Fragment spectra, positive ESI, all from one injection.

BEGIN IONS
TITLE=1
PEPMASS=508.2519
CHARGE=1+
86.0965 13 C5H12N+
110.0713 100 C5H8N3+
209.1040 9 C9H13N4O2+
227.1147 30 C9H15N4O3+
391.2104 11
419.2050 7
508.2520 13 C22H34N7O7+ precursor
END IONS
C22H34N7O7+; most likely C22H33N7O7 as [M+H]+. No structure assigned. Observed at 2.7 min.
Possible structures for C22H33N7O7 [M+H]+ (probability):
21% CCC(C)C(NC(=O)CNC(=O)C1CCC(=O)N1)C(=O)NC(Cc1cnc[nH]1)C(=O)NC(C)C(=O)O (in silico)
79% something else

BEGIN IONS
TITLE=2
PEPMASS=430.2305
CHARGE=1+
70.0649 45 C4H8N+
72.0806 100 C4H10N+
74.0598 6 C3H8NO+
84.0806 7 C5H10N+
86.0598 9 C4H8NO+
86.0962 9 C5H12N+
87.0551 6 C3H7N2O+
116.0705 24 C5H10NO2+
122.0711 8 C6H8N3+
127.0865 19 C6H11N2O+
129.1020 6 C6H13N2O+
155.0815 12 C7H11N2O2+
159.1130 10 C7H15N2O2+
171.0767 8 C7H11N2O3+
187.1080 28 C8H15N2O3+
188.1032 10 C7H14N3O3+
198.0876 46 C8H12N3O3+
215.1397 9 C10H19N2O3+
216.0984 18 C8H14N3O4+
244.1299 21 C10H18N3O4+
297.1572 15 C15H23NO5+•
315.1685 7
END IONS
C18H32N5O7+; most likely C18H31N5O7 as [M+H]+. No structure assigned. Observed at 2.2 min.

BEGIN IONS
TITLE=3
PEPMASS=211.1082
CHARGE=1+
69.0698 17 C5H9+
70.0651 72 C4H8N+
73.0396 12 C2H5N2O+
84.0807 11 C5H10N+
85.0396 100 C3H5N2O+
86.0964 36 C5H12N+
96.0808 23 C6H10N+
98.0600 10 C5H8NO+
113.0346 8 C4H5N2O2+ (C6H10O lost)
113.1074 65 C6H13N2+ (C4H2O3 lost)
124.0758 4 C7H10NO+ (C3H5NO2 lost)
141.1025 47 C7H13N2O+ (C3H2O2 lost)
169.0976 4 C8H13N2O2+ (C2H2O lost)
END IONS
Composition C10H15N2O3+; not identified further. Observed at 2.2 min.

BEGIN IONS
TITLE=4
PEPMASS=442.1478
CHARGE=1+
120.0444 19 C7H6NO+
176.0570 15 C7H6N5O+
295.0943 100 C14H11N6O2+
313.1050 7 C14H13N6O3+
END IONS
[M+H]+ of C19H19N7O6: folic acid, Nc1nc(=O)c2nc(CNc3ccc(C(=O)NC(CCC(=O)O)C(=O)O)cc3)cnc2[nH]1. Observed at 2.5 min.
Possible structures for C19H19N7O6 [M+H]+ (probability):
98% folic acid, Nc1nc(=O)c2nc(CNc3ccc(C(=O)NC(CCC(=O)O)C(=O)O)cc3)cnc2[nH]1
2% something else

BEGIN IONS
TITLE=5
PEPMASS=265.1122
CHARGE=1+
81.0448 19 C4H5N2+
115.0451 6
116.0529 5 C5H10NS+
122.0714 63 C6H8N3+
123.0791 100 C6H9N3+•
174.1028 4 C10H12N3+ (C2H5NOS lost)
220.0905 7 C11H14N3S+ (CH3NO lost)
237.1171 5 C11H17N4S+ (CO lost)
265.1118 12 C12H17N4OS+ precursor
END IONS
Composition C12H17N4OS+; not identified further. Class: Diazines. Observed at 2.7 min.

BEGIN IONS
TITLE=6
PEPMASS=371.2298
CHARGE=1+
70.0656 6 C4H8N+
84.0449 5 C4H6NO+
84.0813 28 C5H10N+
86.0969 7 C5H12N+
129.1032 100 C6H13N2O+
222.1262 8
240.1368 19 C14H16N4+•
258.1476 6
END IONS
Composition C17H31N4O5+; not identified further. Observed at 2.8 min.
Possible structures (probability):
6% Glu-Lys-Leu, CC(C)CC(NC(=O)C(CCCCN)NC(=O)C(N)CCC(=O)O)C(=O)O as [M+H-H2O]+
4% CC(C)CC(NC(=O)C(CCCCN)NC(=O)C1CCC(=O)N1)C(=O)O as [M+H]+ (in silico)
4% Glu-Lys-Ile, CCC(C)C(NC(=O)C(CCCCN)NC(=O)C(N)CCC(=O)O)C(=O)O as [M+H-H2O]+
86% something else

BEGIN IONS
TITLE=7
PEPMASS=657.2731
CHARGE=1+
157.0972 22 C7H13N2O2+
185.0921 26 C8H13N2O3+
235.0926 22 C8H15N2O6+
314.1347 10 C13H20N3O6+
332.1449 100 C13H22N3O7+
END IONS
Composition C27H41N6O13+; not identified further. Observed at 2.7 min.

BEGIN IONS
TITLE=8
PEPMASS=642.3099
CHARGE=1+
86.0965 27 C5H12N+
116.0707 8 C5H10NO2+
167.0819 11 C8H11N2O2+
184.1085 14 C8H14N3O2+
195.0768 5 C9H11N2O3+
196.0609 5
212.1035 100 C9H14N3O3+
213.0874 8
230.1144 6
310.1406 7
327.1671 78 C14H23N4O5+
END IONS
Composition C27H44N7O11+; not identified further. Observed at 3.0 min.

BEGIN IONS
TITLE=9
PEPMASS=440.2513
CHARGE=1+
70.0651 98 C4H8N+
72.0807 6 C4H10N+
86.0963 11 C5H12N+
116.0705 17 C5H10NO2+
127.0865 14 C6H11N2O+
155.0814 17 C7H11N2O2+
200.1394 13 C9H18N3O2+
212.1033 8 C9H14N3O3+
213.1235 100 C10H17N2O3+
286.1764 20 C13H24N3O4+
297.1095 27
343.1975 5 C15H27N4O5+ (C5H7NO lost)
440.2502 5 C20H34N5O6+ precursor
END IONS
C20H34N5O6+; most likely C20H33N5O6 as [M+H]+. No structure assigned. Observed at 3.2 min.
Possible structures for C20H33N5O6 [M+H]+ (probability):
15% CCC(C)C(NC(=O)C(N)CC(N)=O)C(=O)N1CCCC1C(=O)N1CCCC1C(=O)O (in silico)
85% something else

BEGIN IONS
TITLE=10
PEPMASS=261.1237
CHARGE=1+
70.0650 100 C4H8N+ pyrrolinium (proline/pyrrolidine immonium)
98.0599 10 C5H8NO+
107.0491 58 C7H7O+ hydroxybenzyl
113.0709 9 C5H9N2O+
119.0491 6 C8H7O+
120.0808 11
136.0758 57 C8H10NO+ tyrosine immonium
147.0442 5 C9H7O2+
154.0738 9
155.0816 14 C7H11N2O2+
261.1246 6 C14H17N2O3+ precursor
END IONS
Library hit: cyclo(tyrosyl-prolyl); C14H16N2O3; [M+H]+; O=C1C(Cc2ccc(O)cc2)N=C(O)C2CCCN12. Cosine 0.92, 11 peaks. Observed at 2.7 min.

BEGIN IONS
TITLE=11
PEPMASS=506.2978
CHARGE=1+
70.0651 67 C4H8N+
72.0807 18 C4H10N+
98.0600 19 C5H8NO+
110.0712 5 C5H8N3+
116.0705 8 C5H10NO2+
124.0869 4 C6H10N3+
126.0549 17 C6H8NO2+
167.1180 5 C9H15N2O+
169.1336 28 C9H17N2O+
195.1128 12 C10H15N2O2+
197.1286 21 C10H17N2O2+
213.1236 76 C10H17N2O3+
294.1818 10 C15H24N3O3+
310.1766 100 C15H24N3O4+
407.2294 28 C20H31N4O5+ (C5H9NO lost)
506.2961 6 C25H40N5O6+ precursor
END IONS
C25H40N5O6+; most likely C25H39N5O6 as [M+H]+. No structure assigned. Observed at 2.5 min.
Possible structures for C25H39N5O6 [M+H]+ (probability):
20% CC(C)C(N)C(=O)N1CCCC1C(=O)N1CCCC1C(=O)N1CCCC1C(=O)N1CCCC1C(=O)O (in silico)
3% CC(C)C(NC(=O)C1CCCN1)C(=O)N1CCCC1C(=O)N1CCCC1C(=O)N1CCCC1C(=O)O (in silico)
77% something else

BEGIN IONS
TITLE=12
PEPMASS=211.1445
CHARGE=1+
69.0697 5 C5H9+
70.0650 50 C4H8N+
84.0806 14 C5H10N+
85.0395 100 C3H5N2O+
86.0963 26 C5H12N+
98.0600 5 C5H8NO+
113.0346 12 C4H5N2O2+ (C7H14 lost)
113.1073 74 C6H13N2+ (C5H6O2 lost)
141.1023 46 C7H13N2O+ (C4H6O lost)
169.0975 11 C8H13N2O2+ (C3H6 lost)
END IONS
Composition C11H19N2O2+; not identified further. Observed at 2.2 min.

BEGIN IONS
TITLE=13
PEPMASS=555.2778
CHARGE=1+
72.0808 24 C4H10N+
84.0808 14 C5H10N+
89.1073 6 C4H13N2+
116.0706 6 C5H10NO2+
129.1023 5 C6H13N2O+
167.0816 10 C8H11N2O2+
184.1081 14 C8H14N3O2+
195.0764 5 C9H11N2O3+
196.0605 5 C9H10NO4+
201.1234 11 C9H17N2O3+
212.1030 100 C9H14N3O3+
213.0871 9 C9H13N2O4+
213.1236 4 C10H17N2O3+
217.2025 5 C10H25N4O+
227.1027 5 C10H15N2O4+
230.1139 8 C9H16N3O4+
310.1402 6 C14H20N3O5+
327.1661 64
353.2180 9
354.2210 4
END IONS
C24H39N6O9+; most likely C24H38N6O9 as [M+H]+. No structure assigned. Observed at 2.9 min.
Possible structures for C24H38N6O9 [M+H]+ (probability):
7% CCC(C)C(NC(=O)C(N)CC(=O)O)C(=O)N1CCCC1C(=O)NC(CC(N)=O)C(=O)N1CCCC1C(=O)O (in silico)
3% CC(C)CC(NC(=O)C(N)CC(=O)O)C(=O)N1CCCC1C(=O)NC(CC(N)=O)C(=O)N1CCCC1C(=O)O (in silico)
90% something else

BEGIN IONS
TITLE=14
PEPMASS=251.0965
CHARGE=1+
99.0262 5 C5H7S+
179.0513 15 C8H9N3S+•
183.0588 11 C8H11N2OS+ (C3H4N2 lost)
192.0591 14 C9H10N3S+ (C2H5NO lost)
210.0697 82 C9H12N3OS+ (C2H3N lost)
220.0780 27 C10H12N4S+•
251.0962 100 C11H15N4OS+ precursor
END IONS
Composition C11H15N4OS+; not identified further. Observed at 2.8 min.

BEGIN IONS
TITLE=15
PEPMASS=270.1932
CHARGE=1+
60.0556 11
70.0651 25 C4H8N+
71.0491 5 C4H7O+
85.0396 5 C3H5N2O+
86.0963 13 C5H12N+
98.0600 40 C5H8NO+
138.1279 9 C9H16N+
141.1022 6 C7H13N2O+
166.1228 12 C10H16NO+
182.1653 5 C10H20N3+ (C2H4N2O2 lost)
183.1494 57 C10H19N2O+ (C2H5N3O lost)
211.1444 100 C11H19N2O2+ (CH5N3 lost)
253.1662 7 C12H21N4O2+ (NH3 lost)
270.1931 28 C12H24N5O2+ precursor
END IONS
C12H24N5O2+; most likely C12H23N5O2 as [M+H]+. No structure assigned. Observed at 2.1 min.
Possible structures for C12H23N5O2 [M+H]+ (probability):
44% cyclo(L-Leu-Arg), CC(C)CC1NC(=O)C(CCCNC(=N)N)NC1=O
7% CCC(C)C1NC(=O)C(CCCNC(=N)N)NC1=O (in silico)
49% something else

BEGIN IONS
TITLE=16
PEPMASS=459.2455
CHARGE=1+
70.0652 6 C4H8N+
74.0601 7 C3H8NO+
86.0965 47 C5H12N+
116.0707 34 C5H10NO2+
140.0708 11 C7H10NO2+
168.0659 7 C8H10NO3+
170.0452 4 C7H8NO4+
185.0925 8 C8H13N2O3+
203.1030 78 C8H15N2O4+
229.1553 20 C11H21N2O3+
231.0982 100 C9H15N2O5+
344.1822 9 C15H26N3O6+
END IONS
C20H35N4O8+; most likely C20H34N4O8 as [M+H]+. No structure assigned. Observed at 3.1 min.
Possible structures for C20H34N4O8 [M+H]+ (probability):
6% CCC(C)C(NC(=O)C(CCC(=O)O)NC(=O)C(N)C(C)O)C(=O)N1CCCC1C(=O)O (in silico)
6% CC(C)CC(NC(=O)C(CCC(=O)O)NC(=O)C(N)C(C)O)C(=O)N1CCCC1C(=O)O (in silico)
88% something else

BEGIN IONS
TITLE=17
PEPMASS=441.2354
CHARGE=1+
70.0652 81 C4H8N+
72.0808 7 C4H10N+
116.0707 26 C5H10NO2+
169.1339 100 C9H17N2O+
197.1289 44 C10H17N2O2+
209.0927 6 C10H13N2O3+
213.1238 4 C10H17N2O3+
227.1032 73 C10H15N2O4+
229.1189 4 C10H17N2O4+
326.1718 30 C15H24N3O5+
END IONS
C20H33N4O7+; most likely C20H32N4O7 as [M+H]+. No structure assigned. Class: Polypeptides. Observed at 2.3 min.
Possible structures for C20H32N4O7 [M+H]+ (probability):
22% CC(C)C(NC(=O)C1CCCN1)C(=O)NC(CCC(=O)O)C(=O)N1CCCC1C(=O)O (in silico)
78% something else

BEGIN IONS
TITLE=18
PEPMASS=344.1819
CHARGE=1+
70.0651 27 C4H8N+
72.0807 16 C4H10N+
74.0600 73 C3H8NO+
84.0444 42 C4H6NO+
84.0808 5 C5H10N+
86.0964 100 C5H12N+
89.0597 9 C4H9O2+
102.0550 54 C4H8NO2+
116.0707 20 C5H10NO2+
120.0656 74 C4H10NO3+
129.0660 7 C5H9N2O2+
140.0707 15 C7H10NO2+
141.0663 7 C6H9N2O2+
152.1071 5 C9H14NO+
168.0665 5 C8H10NO3+
185.0928 6 C8H13N2O3+
197.1291 31 C10H17N2O2+
203.1033 24 C8H15N2O4+
215.1396 8 C10H19N2O3+
225.1242 5 C11H17N2O3+
231.0985 9 C9H15N2O5+
326.1722 7 C15H24N3O5+ (H2O lost)
END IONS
Composition C15H26N3O6+; not identified further. Observed at 3.0 min.

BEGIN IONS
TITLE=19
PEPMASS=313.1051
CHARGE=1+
70.0649 17 C4H8N+
72.0805 5
81.0445 9 C4H5N2+
106.0398 14 C5H4N3+
107.0433 7
108.0554 35 C5H6N3+
109.0589 15
110.0711 23 C5H8N3+
120.0442 81 C7H6NO+
121.0477 63
122.0713 7 C6H8N3+
123.0790 33 C6H9N3+•
124.0504 7 C5H6N3O+
137.0821 5 C6H9N4+
167.0931 7
176.0569 100 C7H6N5O+
177.0599 96
194.0677 10 C7H8N5O2+
195.0703 7
270.1182 6
281.1078 5
296.0978 33
END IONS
[M+H]+ of C14H12N6O3: Pteroic acid, Nc1nc(O)c2nc(CNc3ccc(C(=O)O)cc3)cnc2n1. Class: Pteridines and derivatives. Observed at 2.5 min.
Possible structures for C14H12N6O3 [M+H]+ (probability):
96% Pteroic acid, Nc1nc(O)c2nc(CNc3ccc(C(=O)O)cc3)cnc2n1
4% something else

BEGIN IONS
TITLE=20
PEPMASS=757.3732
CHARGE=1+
157.0974 100 C7H13N2O2+
185.0925 36 C8H13N2O3+
195.1132 10 C10H15N2O2+
199.1082 13 C9H15N2O3+
227.1033 45
264.1351 12 C13H18N3O3+
282.1459 16
324.1564 24
340.1878 17
383.1944 10 C18H23N8O2+
393.1785 9 C19H21N8O2+
409.2462 8 C21H29N8O+
411.1893 55 C19H23N8O3+
437.2407 12 C21H33N4O6+
454.2313 8
496.2772 14 C23H38N5O7+
506.2617 10 C24H36N5O7+
524.2725 53 C24H38N5O8+
573.2889 21
638.3154 16 C28H44N7O10+
670.3411 16 C29H48N7O11+ (C3H5NO2 lost)
757.3725 54 C32H53N8O13+ precursor
END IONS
C32H53N8O13+; most likely C32H52N8O13 as [M+H]+. No structure assigned. Observed at 2.8 min.

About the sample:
Organism: Burkholderia
Mass spectrometer: Orbitrap ID-X
Study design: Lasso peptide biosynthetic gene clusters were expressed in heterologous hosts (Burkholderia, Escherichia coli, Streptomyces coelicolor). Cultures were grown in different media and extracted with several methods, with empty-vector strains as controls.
Method: Orbitrap ID-X LC-MS/MS
Extract: XAD resin
Study: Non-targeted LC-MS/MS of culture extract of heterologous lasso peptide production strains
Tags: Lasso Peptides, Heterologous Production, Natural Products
